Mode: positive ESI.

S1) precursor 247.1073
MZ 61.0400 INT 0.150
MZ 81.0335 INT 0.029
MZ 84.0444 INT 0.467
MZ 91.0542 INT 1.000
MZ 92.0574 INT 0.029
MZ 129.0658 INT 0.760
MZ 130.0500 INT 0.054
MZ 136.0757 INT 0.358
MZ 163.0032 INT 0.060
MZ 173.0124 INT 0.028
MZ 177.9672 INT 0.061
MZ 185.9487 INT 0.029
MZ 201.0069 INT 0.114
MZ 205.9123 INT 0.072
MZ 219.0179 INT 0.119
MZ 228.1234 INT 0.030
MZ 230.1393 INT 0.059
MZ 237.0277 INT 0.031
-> C13H14N2O3, [M+H]+: Antineoplaston A10 or an isomer (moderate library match). O=C1CCC(NC(=O)Cc2ccccc2)C(=O)N1. Class: Carboxylic acids and derivatives. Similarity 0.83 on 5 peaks. RT = 4 s.
Assigned peaks: 136.0757: C8H10NO+; 129.0658: C5H9N2O2+; 91.0542: C7H7+; 84.0444: C4H6NO+

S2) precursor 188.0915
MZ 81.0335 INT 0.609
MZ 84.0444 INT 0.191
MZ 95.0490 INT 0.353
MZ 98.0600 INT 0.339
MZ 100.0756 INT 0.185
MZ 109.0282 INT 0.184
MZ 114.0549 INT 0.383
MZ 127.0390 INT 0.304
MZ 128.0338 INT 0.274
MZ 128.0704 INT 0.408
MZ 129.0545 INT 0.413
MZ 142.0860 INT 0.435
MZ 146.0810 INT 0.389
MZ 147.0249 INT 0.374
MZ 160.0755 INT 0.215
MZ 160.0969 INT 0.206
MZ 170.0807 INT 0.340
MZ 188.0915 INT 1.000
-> Ion formula C8H14NO4+; adduct and structure open. Confidence 1.00. RT = 9 s.
Assigned peaks: 188.0915: precursor; 170.0807: C8H12NO3+ (H2O lost); 160.0969: C7H14NO3+ (CO lost); 146.0810: C6H12NO3+ (C2H2O lost); 142.0860: C7H12NO2+ (CH2O2 lost); 129.0545: C6H9O3+ (C2H5NO lost); 128.0704: C6H10NO2+ (C2H4O2 lost); 128.0338: C5H6NO3+ (C3H8O lost); 127.0390: C6H7O3+ (C2H7NO lost); 114.0549: C5H8NO2+ (C3H6O2 lost); 109.0282: C6H5O2+ (C2H9NO2 lost); 100.0756: C5H10NO+ (C3H4O3 lost); 98.0600: C5H8NO+ (C3H6O3 lost); 95.0490: C6H7O+ (C2H7NO3 lost); 84.0444: C4H6NO+; 81.0335: C5H5O+

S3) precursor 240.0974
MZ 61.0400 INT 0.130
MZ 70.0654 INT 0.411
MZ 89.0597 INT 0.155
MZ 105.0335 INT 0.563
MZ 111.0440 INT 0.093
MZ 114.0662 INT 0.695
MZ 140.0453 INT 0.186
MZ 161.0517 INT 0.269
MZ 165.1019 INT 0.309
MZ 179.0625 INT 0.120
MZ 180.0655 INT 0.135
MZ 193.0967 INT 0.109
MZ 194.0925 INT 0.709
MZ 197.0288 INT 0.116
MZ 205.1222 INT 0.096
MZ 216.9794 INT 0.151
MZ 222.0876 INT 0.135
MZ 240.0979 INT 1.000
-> Tentative composition C10H14N3O4+. Confidence 0.62. RT = 39 s.
Assigned peaks: 240.0979: precursor; 222.0876: C10H12N3O3+ (H2O lost); 194.0925: C9H12N3O2+ (CH2O2 lost); 180.0655: C9H10NO3+ (CH4N2O lost); 165.1019: C9H13N2O+ (CHNO3 lost); 140.0453: C5H6N3O2+; 114.0662: C4H8N3O+; 111.0440: C6H7O2+; 105.0335: C7H5O+; 89.0597: C4H9O2+; 70.0654: C4H8N+

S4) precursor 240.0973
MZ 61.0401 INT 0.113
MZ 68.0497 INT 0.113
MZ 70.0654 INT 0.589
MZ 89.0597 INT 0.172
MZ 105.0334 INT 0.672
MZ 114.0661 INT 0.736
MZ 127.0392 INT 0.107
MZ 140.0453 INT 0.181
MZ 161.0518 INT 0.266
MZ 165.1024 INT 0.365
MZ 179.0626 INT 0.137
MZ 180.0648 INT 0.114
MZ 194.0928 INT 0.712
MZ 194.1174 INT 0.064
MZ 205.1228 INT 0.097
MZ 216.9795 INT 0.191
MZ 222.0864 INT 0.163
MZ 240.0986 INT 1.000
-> Tentative composition C10H14N3O4+. Confidence 0.62. RT = 69 s.
Assigned peaks: 240.0986: precursor; 222.0864: C10H12N3O3+ (H2O lost); 194.0928: C9H12N3O2+ (CH2O2 lost); 180.0648: C9H10NO3+ (CH4N2O lost); 165.1024: C9H13N2O+ (CHNO3 lost); 140.0453: C5H6N3O2+; 127.0392: C6H7O3+; 114.0661: C4H8N3O+; 105.0334: C7H5O+; 89.0597: C4H9O2+; 70.0654: C4H8N+; 68.0497: C4H6N+

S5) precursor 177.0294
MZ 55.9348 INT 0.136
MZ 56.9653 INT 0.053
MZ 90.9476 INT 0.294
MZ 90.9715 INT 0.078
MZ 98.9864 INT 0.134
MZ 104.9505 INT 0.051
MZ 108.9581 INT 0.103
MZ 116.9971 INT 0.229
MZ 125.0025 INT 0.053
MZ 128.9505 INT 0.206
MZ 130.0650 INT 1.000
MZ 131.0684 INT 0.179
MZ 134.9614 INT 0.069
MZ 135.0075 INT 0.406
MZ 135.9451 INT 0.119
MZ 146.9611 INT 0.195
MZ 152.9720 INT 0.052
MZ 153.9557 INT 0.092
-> Unknown. RT = 83 s

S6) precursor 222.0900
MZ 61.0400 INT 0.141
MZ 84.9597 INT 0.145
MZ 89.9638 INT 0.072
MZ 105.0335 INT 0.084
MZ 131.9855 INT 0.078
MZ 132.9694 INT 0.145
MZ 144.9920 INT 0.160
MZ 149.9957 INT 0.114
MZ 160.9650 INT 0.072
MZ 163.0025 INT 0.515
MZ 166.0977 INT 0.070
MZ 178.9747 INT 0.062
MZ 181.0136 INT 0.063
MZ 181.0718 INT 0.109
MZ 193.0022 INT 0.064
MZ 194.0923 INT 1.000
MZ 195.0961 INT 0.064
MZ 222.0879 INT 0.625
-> Not annotated. RT = 116 s

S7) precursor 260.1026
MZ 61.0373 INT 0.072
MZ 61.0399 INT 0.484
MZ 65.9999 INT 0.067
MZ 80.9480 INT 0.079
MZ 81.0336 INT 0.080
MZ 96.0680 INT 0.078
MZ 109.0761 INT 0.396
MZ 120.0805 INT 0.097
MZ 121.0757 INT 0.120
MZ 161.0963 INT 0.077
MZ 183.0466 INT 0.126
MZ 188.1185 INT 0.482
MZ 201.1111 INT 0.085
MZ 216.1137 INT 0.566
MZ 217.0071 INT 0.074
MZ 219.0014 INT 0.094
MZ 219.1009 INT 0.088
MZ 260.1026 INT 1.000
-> Level 4: C13H13N3O3 | [M+H]+. RT = 129 s.
Assigned peaks: 260.1026: precursor; 219.1009: C11H13N3O2+•; 216.1137: C12H14N3O+ (CO2 lost); 188.1185: C11H14N3+ (C2O3 lost); 161.0963: C11H13O+ (C2HN3O2 lost); 121.0757: C7H9N2+; 120.0805: C8H10N+; 109.0761: C6H9N2+; 81.0336: C5H5O+

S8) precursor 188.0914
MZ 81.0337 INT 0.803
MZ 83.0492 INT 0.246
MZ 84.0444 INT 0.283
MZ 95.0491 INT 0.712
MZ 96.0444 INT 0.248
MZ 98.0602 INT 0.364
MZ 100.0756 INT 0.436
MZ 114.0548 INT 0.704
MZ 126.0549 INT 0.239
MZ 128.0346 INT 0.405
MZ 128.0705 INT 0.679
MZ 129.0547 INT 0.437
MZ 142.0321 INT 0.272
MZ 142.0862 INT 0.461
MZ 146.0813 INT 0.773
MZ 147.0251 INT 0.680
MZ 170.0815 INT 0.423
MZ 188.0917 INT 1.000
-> Ion formula C8H14NO4+; adduct and structure open. Confidence 1.00. RT = 131 s.
Assigned peaks: 188.0917: precursor; 170.0815: C8H12NO3+ (H2O lost); 146.0813: C6H12NO3+ (C2H2O lost); 142.0862: C7H12NO2+ (CH2O2 lost); 129.0547: C6H9O3+ (C2H5NO lost); 128.0705: C6H10NO2+ (C2H4O2 lost); 128.0346: C5H6NO3+ (C3H8O lost); 126.0549: C6H8NO2+ (C2H6O2 lost); 114.0548: C5H8NO2+ (C3H6O2 lost); 100.0756: C5H10NO+ (C3H4O3 lost); 98.0602: C5H8NO+ (C3H6O3 lost); 96.0444: C5H6NO+ (C3H8O3 lost); 95.0491: C6H7O+ (C2H7NO3 lost); 84.0444: C4H6NO+; 83.0492: C5H7O+; 81.0337: C5H5O+

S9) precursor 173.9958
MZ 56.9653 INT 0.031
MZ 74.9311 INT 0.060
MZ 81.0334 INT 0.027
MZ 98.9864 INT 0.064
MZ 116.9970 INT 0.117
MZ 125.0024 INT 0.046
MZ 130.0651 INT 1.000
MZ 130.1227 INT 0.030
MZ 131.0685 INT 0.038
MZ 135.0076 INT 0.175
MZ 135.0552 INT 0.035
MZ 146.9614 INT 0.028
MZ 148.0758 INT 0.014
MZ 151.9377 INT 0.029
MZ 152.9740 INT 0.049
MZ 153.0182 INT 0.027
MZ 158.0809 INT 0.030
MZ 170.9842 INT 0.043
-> Unassigned. RT = 197 s

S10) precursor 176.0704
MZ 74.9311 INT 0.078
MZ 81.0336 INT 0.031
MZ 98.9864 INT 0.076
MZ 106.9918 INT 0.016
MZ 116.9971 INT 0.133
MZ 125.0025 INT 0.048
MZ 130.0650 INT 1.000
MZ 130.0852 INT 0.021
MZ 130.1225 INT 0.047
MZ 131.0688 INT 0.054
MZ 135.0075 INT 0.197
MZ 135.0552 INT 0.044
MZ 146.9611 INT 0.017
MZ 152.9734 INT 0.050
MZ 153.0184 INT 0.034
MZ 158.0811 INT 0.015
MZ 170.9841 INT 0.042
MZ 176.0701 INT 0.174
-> C10H10NO2+; most likely C10H9NO2 as [M+H]+. No structure assigned. Confidence 0.99. RT = 202 s.
Possible structures for C10H9NO2 [M+H]+ (probability): Indole-3-acetic acid, O=C(O)Cc1c[nH]c2ccccc12 28%; not listed 72%
Assigned peaks: 176.0701: precursor; 130.0650: C9H8N+ (CH2O2 lost)

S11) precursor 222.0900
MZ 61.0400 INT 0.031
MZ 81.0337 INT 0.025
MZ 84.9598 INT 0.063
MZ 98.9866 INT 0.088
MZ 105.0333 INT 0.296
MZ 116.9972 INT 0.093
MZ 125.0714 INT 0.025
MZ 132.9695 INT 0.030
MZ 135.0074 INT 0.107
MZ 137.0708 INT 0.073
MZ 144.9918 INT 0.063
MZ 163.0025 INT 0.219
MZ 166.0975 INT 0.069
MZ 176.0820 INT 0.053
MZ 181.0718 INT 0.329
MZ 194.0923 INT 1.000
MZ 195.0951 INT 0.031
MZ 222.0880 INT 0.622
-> Not annotated. RT = 207 s

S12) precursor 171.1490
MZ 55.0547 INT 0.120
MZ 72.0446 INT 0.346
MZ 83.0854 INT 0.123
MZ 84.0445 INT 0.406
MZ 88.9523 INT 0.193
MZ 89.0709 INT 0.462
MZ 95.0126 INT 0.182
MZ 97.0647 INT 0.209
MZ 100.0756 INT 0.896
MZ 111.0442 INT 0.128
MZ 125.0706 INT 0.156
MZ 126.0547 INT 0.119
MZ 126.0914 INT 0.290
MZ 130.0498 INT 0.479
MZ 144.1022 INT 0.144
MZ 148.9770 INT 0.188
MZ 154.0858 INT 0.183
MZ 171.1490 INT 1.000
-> C9H19N2O+; most likely C9H18N2O as [M+H]+. No structure assigned. Confidence 0.90. RT = 248 s.
Possible structures for C9H18N2O [M+H]+ (probability): 3-Cyclohexyl-1,1-dimethylurea, CN(C)C(=O)NC1CCCCC1 12%; not listed 88%
Assigned peaks: 171.1490: precursor; 126.0914: C7H12NO+ (C2H7N lost); 100.0756: C5H10NO+ (C4H9N lost); 97.0647: C6H9O+ (C3H10N2 lost); 89.0709: C3H9N2O+ (C6H10 lost); 84.0445: C4H6NO+ (C5H13N lost); 83.0854: C6H11+ (C3H8N2O lost); 72.0446: C3H6NO+ (C6H13N lost); 55.0547: C4H7+

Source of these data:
Instrument: Q Exactive
Sample: run type: blank; method: C18 RP-UHPLC positive mode, Q Exactive
Study: SEED Grants - - Urine
